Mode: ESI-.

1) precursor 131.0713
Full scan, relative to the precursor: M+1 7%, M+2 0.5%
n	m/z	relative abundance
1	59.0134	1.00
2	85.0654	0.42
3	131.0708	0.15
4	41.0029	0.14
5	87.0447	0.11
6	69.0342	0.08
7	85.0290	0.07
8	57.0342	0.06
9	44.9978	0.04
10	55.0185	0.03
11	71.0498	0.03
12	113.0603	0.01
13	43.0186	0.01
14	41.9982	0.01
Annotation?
The ion is C6H11O3-. It comes off at 2.8 min. Energy setting: 35.
Peaks:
- 41.0029 C2HO- (loss of C4H10O2)
- 57.0342 C3H5O- (loss of C3H6O2)
- 59.0134 C2H3O2- (loss of C4H8O)
- 69.0342 C4H5O- (loss of C2H6O2)
- 85.0290 C4H5O2- (loss of C2H6O)
- 85.0654 C5H9O- (loss of CH2O2)
- 87.0447 C4H7O2- (loss of C2H4O)
- 131.0708 C6H11O3- precursor

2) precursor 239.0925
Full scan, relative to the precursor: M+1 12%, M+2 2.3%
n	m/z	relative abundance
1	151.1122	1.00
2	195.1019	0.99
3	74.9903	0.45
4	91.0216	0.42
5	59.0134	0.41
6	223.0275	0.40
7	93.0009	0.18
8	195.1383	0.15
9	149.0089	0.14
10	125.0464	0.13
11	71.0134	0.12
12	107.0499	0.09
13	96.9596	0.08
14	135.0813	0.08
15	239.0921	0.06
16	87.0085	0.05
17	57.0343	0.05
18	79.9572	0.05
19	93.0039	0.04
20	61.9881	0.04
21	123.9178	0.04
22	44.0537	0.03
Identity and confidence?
Ion C12H15O5-, likely [M-H]- of C12H16O5; structure open. It comes off at 2.8 min. Energy setting: 35.
Peaks:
- 57.0343 C3H5O-
- 59.0134 C2H3O2-
- 71.0134 C3H3O2-
- 87.0085 C3H3O3-
- 107.0499 C7H7O-
- 135.0813 C9H11O-
- 151.1122 C10H15O- (loss of C2O4)
- 195.1019 C11H15O3- (loss of CO2)
- 239.0921 C12H15O5- precursor
Structure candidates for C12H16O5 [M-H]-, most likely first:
- 30% CMPF, CCCc1oc(CCC(=O)O)c(C(=O)O)c1C
- 4% 2-carboxyethyl-5-furanpentanoic acid, O=C(O)CCCCc1ccc(CCC(=O)O)o1
- 4% 5-(2-carboxyethyl)-3-methyl-4-propylfuran-2-carboxylic acid, CCCc1c(CCC(=O)O)oc(C(=O)O)c1C
- 62% something else

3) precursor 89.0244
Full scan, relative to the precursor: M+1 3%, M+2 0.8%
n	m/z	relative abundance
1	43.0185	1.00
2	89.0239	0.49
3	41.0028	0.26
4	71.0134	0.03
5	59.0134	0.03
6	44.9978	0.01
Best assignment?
The ion is C3H5O3-. It comes off at 2.9 min. Energy setting: 35.
Peaks:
- 41.0028 C2HO- (loss of CH4O2)
- 43.0185 C2H3O- (loss of CH2O2)
- 89.0239 C3H5O3- precursor

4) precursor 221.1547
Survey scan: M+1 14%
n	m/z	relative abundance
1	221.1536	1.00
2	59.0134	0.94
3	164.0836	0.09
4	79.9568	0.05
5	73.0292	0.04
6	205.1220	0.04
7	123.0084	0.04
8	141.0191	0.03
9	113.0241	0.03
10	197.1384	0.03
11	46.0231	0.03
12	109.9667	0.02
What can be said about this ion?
Ion C14H21O2-, likely [M-H]- of C14H22O2; structure open. Class: Benzene and substituted derivatives. It comes off at 2.8 min. Energy setting: 35.
Peaks:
- 59.0134 C2H3O2-
- 73.0292 C3H5O2-
- 205.1220 C13H17O2- (loss of CH4)
- 221.1536 C14H21O2- precursor
Structure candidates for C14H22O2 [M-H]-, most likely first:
- 33% 2,5-Di-tert-butylhydroquinone, CC(C)(C)c1cc(O)c(C(C)(C)C)cc1O
- 14% 2,6-Di-tert-butylhydroquinone, CC(C)(C)c1cc(O)cc(C(C)(C)C)c1O
- 53% something else

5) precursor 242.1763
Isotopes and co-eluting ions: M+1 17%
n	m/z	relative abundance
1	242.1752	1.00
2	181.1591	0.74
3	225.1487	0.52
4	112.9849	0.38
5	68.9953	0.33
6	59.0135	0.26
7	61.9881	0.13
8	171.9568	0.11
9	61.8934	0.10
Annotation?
The ion is C13H24NO3-. Class: Fatty Acyls. It comes off at 2.9 min. Energy setting: 35.
Peaks:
- 59.0135 C2H3O2-
- 181.1591 C12H21O- (loss of CH3NO2)
- 225.1487 C13H21O3- (loss of NH3)
- 242.1752 C13H24NO3- precursor

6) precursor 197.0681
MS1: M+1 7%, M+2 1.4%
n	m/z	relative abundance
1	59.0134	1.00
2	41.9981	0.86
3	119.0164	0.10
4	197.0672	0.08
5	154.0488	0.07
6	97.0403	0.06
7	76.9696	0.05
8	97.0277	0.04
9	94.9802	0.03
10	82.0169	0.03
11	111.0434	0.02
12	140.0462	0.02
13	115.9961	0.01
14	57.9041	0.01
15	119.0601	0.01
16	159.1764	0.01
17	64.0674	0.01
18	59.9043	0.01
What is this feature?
Ion C7H9N4O3-, likely [M-H]- of C7H10N4O3; structure open. It comes off at 2.9 min. Energy setting: 35.
Peaks:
- 41.9981 CNO-
- 59.0134 C2H3O2-
- 97.0403 C4H5N2O-
- 197.0672 C7H9N4O3- precursor

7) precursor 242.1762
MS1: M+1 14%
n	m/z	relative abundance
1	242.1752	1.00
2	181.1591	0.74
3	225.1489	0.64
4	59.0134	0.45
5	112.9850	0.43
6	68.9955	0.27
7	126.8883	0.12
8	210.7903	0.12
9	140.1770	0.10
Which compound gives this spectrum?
Ion C13H24NO3-, likely [M-H]- of C13H25NO3; structure open. Class: Fatty Acyls. It comes off at 2.9 min. Energy setting: 35.
Peaks:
- 59.0134 C2H3O2-
- 181.1591 C12H21O- (loss of CH3NO2)
- 225.1489 C13H21O3- (loss of NH3)
- 242.1752 C13H24NO3- precursor
Structure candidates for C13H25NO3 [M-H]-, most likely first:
- 18% 13-amino-13-oxotridecanoic acid, NC(=O)CCCCCCCCCCCC(=O)O (in silico)
- 82% something else

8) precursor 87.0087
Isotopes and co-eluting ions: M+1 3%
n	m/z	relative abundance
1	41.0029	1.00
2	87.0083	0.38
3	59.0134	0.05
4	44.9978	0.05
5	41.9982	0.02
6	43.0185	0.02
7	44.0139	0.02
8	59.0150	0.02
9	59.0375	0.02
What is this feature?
The ion is C3H3O3-. It comes off at 2.8 min. Energy setting: 35.
Peaks:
- 41.0029 C2HO- (loss of CH2O2)
- 44.9978 CHO2- (loss of C2H2O)
- 59.0134 C2H3O2- (loss of CO)
- 87.0083 C3H3O3- precursor

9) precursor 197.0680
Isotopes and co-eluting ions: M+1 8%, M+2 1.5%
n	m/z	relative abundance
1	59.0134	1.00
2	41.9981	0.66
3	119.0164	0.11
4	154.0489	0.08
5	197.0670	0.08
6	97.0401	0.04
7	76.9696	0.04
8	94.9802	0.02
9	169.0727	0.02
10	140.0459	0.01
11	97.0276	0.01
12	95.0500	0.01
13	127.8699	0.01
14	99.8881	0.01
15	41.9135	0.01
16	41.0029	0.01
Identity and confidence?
Ion C7H9N4O3-, likely [M-H]- of C7H10N4O3; structure open. It comes off at 2.8 min. Energy setting: 35.
Peaks:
- 41.9981 CNO-
- 59.0134 C2H3O2-
- 97.0401 C4H5N2O-
- 197.0670 C7H9N4O3- precursor

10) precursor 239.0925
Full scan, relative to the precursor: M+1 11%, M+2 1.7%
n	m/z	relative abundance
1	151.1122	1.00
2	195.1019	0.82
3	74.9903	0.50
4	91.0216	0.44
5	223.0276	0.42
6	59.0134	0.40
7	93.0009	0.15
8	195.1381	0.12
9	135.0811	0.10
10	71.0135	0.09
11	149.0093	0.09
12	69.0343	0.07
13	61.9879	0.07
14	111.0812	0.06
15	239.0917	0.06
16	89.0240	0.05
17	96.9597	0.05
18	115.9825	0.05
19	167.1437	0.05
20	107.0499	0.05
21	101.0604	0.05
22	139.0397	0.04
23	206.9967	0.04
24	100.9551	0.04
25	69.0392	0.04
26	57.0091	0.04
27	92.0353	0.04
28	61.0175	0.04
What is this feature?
Ion C12H15O5-, likely [M-H]- of C12H16O5; structure open. It comes off at 2.8 min. Energy setting: 35.
Peaks:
- 59.0134 C2H3O2-
- 69.0343 C4H5O-
- 71.0135 C3H3O2-
- 89.0240 C3H5O3-
- 101.0604 C5H9O2-
- 107.0499 C7H7O-
- 111.0812 C7H11O-
- 135.0811 C9H11O-
- 139.0397 C7H7O3-
- 151.1122 C10H15O- (loss of C2O4)
- 195.1019 C11H15O3- (loss of CO2)
- 239.0917 C12H15O5- precursor
Structure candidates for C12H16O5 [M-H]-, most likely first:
- 30% CMPF, CCCc1oc(CCC(=O)O)c(C(=O)O)c1C
- 4% 2-carboxyethyl-5-furanpentanoic acid, O=C(O)CCCCc1ccc(CCC(=O)O)o1
- 4% 5-(2-carboxyethyl)-3-methyl-4-propylfuran-2-carboxylic acid, CCCc1c(CCC(=O)O)oc(C(=O)O)c1C
- 62% something else

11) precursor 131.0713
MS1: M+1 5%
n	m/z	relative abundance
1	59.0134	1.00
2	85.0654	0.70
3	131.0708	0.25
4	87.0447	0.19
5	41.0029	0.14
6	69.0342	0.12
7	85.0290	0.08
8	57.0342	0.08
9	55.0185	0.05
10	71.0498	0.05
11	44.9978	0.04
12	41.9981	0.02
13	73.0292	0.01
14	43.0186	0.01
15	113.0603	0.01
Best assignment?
The ion is C6H11O3-. It comes off at 2.8 min. Energy setting: 35.
Peaks:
- 41.0029 C2HO- (loss of C4H10O2)
- 55.0185 C3H3O- (loss of C3H8O2)
- 57.0342 C3H5O- (loss of C3H6O2)
- 59.0134 C2H3O2- (loss of C4H8O)
- 69.0342 C4H5O- (loss of C2H6O2)
- 71.0498 C4H7O- (loss of C2H4O2)
- 85.0290 C4H5O2- (loss of C2H6O)
- 85.0654 C5H9O- (loss of CH2O2)
- 87.0447 C4H7O2- (loss of C2H4O)
- 131.0708 C6H11O3- precursor

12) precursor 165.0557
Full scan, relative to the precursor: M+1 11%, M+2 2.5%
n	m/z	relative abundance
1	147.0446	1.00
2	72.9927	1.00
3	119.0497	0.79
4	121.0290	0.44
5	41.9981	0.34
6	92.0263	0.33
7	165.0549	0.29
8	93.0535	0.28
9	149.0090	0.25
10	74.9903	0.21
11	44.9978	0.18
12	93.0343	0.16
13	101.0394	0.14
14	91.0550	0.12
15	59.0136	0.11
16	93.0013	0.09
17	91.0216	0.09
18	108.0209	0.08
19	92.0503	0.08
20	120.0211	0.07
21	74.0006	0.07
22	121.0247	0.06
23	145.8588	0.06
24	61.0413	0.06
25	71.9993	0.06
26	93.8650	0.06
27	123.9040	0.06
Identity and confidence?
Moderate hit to 3-phenyllactic acid, c1ccccc1CC(O)C(=O)O; C9H10O3 as [M-H]-. The formula is firmer than the structure. Belongs to Phenylpropanoids and polyketides / Phenylpropanoic acids. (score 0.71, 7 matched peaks). It comes off at 2.9 min. Energy setting: 35.
Peaks:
- 44.9978 CHO2-
- 72.9927 C2HO3- (loss of C7H8)
- 91.0550 C7H7- (loss of C2H2O3)
- 101.0394 C8H5- (loss of CH2O2 + H2O)
- 119.0497 C8H7O- (loss of CH2O2)
- 147.0446 C9H7O2- (loss of H2O)
- 165.0549 C9H9O3- precursor

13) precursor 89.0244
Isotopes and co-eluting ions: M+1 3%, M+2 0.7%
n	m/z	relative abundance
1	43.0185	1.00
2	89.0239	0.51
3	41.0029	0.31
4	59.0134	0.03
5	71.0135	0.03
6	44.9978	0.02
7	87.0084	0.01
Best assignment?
The ion is C3H5O3-. It comes off at 2.9 min. Energy setting: 35.
Peaks:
- 41.0029 C2HO- (loss of CH4O2)
- 43.0185 C2H3O- (loss of CH2O2)
- 89.0239 C3H5O3- precursor

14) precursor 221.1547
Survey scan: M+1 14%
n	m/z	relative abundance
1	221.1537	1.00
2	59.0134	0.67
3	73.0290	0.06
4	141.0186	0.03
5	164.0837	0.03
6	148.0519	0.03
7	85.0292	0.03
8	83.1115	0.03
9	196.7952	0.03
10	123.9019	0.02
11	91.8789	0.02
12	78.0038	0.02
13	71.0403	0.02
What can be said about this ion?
Ion C14H21O2-, likely [M-H]- of C14H22O2; structure open. Class: Benzene and substituted derivatives. It comes off at 2.9 min. Energy setting: 35.
Peaks:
- 59.0134 C2H3O2-
- 73.0290 C3H5O2-
- 221.1537 C14H21O2- precursor
Structure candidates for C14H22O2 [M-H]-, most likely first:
- 33% 2,5-Di-tert-butylhydroquinone, CC(C)(C)c1cc(O)c(C(C)(C)C)cc1O
- 14% 2,6-Di-tert-butylhydroquinone, CC(C)(C)c1cc(O)cc(C(C)(C)C)c1O
- 53% something else

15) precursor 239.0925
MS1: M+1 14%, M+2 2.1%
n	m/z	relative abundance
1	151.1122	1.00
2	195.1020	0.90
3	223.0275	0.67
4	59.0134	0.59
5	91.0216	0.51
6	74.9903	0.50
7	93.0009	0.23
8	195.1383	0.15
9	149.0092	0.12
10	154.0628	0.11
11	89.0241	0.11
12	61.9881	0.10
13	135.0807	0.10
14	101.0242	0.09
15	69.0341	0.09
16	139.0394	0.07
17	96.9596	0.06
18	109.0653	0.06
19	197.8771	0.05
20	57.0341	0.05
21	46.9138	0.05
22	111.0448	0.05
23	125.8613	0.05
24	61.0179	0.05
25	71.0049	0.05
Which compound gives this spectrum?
The ion is C12H15O5-. It comes off at 2.9 min. Energy setting: 35.
Peaks:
- 57.0341 C3H5O-
- 59.0134 C2H3O2-
- 69.0341 C4H5O-
- 89.0241 C3H5O3-
- 101.0242 C4H5O3-
- 109.0653 C7H9O-
- 111.0448 C6H7O2-
- 135.0807 C9H11O-
- 139.0394 C7H7O3-
- 151.1122 C10H15O- (loss of C2O4)
- 154.0628 C8H10O3-•
- 195.1020 C11H15O3- (loss of CO2)

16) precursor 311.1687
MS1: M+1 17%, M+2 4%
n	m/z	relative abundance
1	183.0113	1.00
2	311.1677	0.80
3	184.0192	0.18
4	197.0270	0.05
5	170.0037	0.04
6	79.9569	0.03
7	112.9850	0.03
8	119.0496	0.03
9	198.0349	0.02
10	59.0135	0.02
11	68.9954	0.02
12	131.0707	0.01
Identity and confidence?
Ion C17H27O3S-, likely [M-H]- of C17H28O3S; structure open. Class: Benzene and substituted derivatives. It comes off at 2.9 min. Energy setting: 35.
Peaks:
- 183.0113 C8H7O3S-
- 184.0192 C8H8O3S-•
- 197.0270 C9H9O3S-
- 311.1677 C17H27O3S- precursor
Structure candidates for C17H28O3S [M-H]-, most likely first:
- 13% 4-undecan-3-ylbenzenesulfonic acid, CCCCCCCCC(CC)c1ccc(S(=O)(=O)O)cc1
- 11% 4-undecan-6-ylbenzenesulfonic acid, CCCCCC(CCCCC)c1ccc(S(=O)(=O)O)cc1
- 7% C11-LAS, CCCCCCC(CCCC)c1ccc(S(=O)(=O)O)cc1
- 7% 4-undecan-2-ylbenzenesulfonic acid, CCCCCCCCCC(C)c1ccc(S(=O)(=O)O)cc1
- 62% something else

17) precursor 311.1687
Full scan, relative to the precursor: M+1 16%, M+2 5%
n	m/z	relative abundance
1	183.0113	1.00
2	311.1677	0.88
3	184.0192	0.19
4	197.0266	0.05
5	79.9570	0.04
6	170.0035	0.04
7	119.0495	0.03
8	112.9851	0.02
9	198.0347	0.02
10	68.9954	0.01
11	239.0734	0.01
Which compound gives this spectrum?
Ion C17H27O3S-, likely [M-H]- of C17H28O3S; structure open. Class: Benzene and substituted derivatives. It comes off at 2.8 min. Energy setting: 35.
Peaks:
- 183.0113 C8H7O3S-
- 184.0192 C8H8O3S-•
- 197.0266 C9H9O3S-
- 311.1677 C17H27O3S- precursor
Structure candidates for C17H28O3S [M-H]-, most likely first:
- 13% 4-undecan-3-ylbenzenesulfonic acid, CCCCCCCCC(CC)c1ccc(S(=O)(=O)O)cc1
- 11% 4-undecan-6-ylbenzenesulfonic acid, CCCCCC(CCCCC)c1ccc(S(=O)(=O)O)cc1
- 7% C11-LAS, CCCCCCC(CCCC)c1ccc(S(=O)(=O)O)cc1
- 7% 4-undecan-2-ylbenzenesulfonic acid, CCCCCCCCCC(C)c1ccc(S(=O)(=O)O)cc1
- 62% something else

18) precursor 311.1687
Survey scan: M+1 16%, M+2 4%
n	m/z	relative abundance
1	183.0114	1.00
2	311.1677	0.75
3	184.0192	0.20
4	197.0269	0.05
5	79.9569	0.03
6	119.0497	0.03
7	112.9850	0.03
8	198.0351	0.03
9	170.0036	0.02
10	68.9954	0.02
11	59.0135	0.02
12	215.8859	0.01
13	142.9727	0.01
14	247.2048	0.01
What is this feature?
Ion C17H27O3S-, likely [M-H]- of C17H28O3S; structure open. Class: Benzene and substituted derivatives. It comes off at 2.9 min. Energy setting: 35.
Peaks:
- 183.0114 C8H7O3S-
- 184.0192 C8H8O3S-•
- 197.0269 C9H9O3S-
- 311.1677 C17H27O3S- precursor
Structure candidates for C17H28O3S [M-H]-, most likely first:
- 13% 4-undecan-3-ylbenzenesulfonic acid, CCCCCCCCC(CC)c1ccc(S(=O)(=O)O)cc1
- 11% 4-undecan-6-ylbenzenesulfonic acid, CCCCCC(CCCCC)c1ccc(S(=O)(=O)O)cc1
- 7% C11-LAS, CCCCCCC(CCCC)c1ccc(S(=O)(=O)O)cc1
- 7% 4-undecan-2-ylbenzenesulfonic acid, CCCCCCCCCC(C)c1ccc(S(=O)(=O)O)cc1
- 62% something else

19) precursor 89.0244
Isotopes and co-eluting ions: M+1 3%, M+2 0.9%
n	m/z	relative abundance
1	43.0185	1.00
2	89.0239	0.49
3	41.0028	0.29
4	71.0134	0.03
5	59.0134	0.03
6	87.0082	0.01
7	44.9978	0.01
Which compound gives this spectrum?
The ion is C3H5O3-. It comes off at 2.8 min. Energy setting: 35.
Peaks:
- 41.0028 C2HO- (loss of CH4O2)
- 43.0185 C2H3O- (loss of CH2O2)
- 89.0239 C3H5O3- precursor

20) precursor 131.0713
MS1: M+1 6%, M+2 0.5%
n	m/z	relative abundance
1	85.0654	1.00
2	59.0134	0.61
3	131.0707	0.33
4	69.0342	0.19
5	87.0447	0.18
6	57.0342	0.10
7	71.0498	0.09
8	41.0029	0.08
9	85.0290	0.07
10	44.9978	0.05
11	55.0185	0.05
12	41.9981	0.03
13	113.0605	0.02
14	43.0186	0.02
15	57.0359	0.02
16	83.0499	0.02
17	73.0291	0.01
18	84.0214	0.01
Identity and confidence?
The ion is C6H11O3-. It comes off at 2.9 min. Energy setting: 35.
Peaks:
- 41.0029 C2HO- (loss of C4H10O2)
- 44.9978 CHO2- (loss of C5H10O)
- 55.0185 C3H3O- (loss of C3H8O2)
- 57.0342 C3H5O- (loss of C3H6O2)
- 59.0134 C2H3O2- (loss of C4H8O)
- 69.0342 C4H5O- (loss of C2H6O2)
- 71.0498 C4H7O- (loss of C2H4O2)
- 85.0290 C4H5O2- (loss of C2H6O)
- 85.0654 C5H9O- (loss of CH2O2)
- 87.0447 C4H7O2- (loss of C2H4O)
- 131.0707 C6H11O3- precursor

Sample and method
Sample origin: Homo sapiens
Acquired on: Thermo Orbitrap Fusion Lumos Tribrid
Study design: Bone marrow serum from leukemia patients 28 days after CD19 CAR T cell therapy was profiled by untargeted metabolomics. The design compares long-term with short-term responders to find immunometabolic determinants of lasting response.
Material: bone marrow serum
Method: HILIC negative
Time: day 28 after CAR T infusion
Clinical group: leukemia, long-term responder to CD19 CAR T therapy
Treatment: CD19 CAR T cell therapy
Project: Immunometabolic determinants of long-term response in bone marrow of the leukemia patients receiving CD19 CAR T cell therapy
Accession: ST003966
